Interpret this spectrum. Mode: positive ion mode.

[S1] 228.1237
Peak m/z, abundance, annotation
84.960, 82, 
91.058, 96, 
100.083, 42, 
105.035, 691, C7H5O+
117.002, 61, 
118.975, 69, 
137.096, 53, C9H13O+
141.961, 122, 
143.859, 61, 
146.103, 106, 
148.990, 45, 
149.059, 999, C9H9O2+
149.979, 66, 
150.065, 159, 
152.147, 122, 
157.059, 90, 
159.969, 104, 
164.117, 114, 
167.066, 93, 
173.132, 58, 
173.153, 77, 
179.026, 48, 
191.103, 58, 
197.013, 106, 
209.155, 66, 
211.064, 80, 
211.099, 263, 
Annotation: The ion is C11H18NO4+. It comes off at 120 s.

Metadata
MS platform: maXis
Study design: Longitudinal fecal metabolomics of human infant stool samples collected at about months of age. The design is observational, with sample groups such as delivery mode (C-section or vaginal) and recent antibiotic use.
This injection: run type: blank
Project: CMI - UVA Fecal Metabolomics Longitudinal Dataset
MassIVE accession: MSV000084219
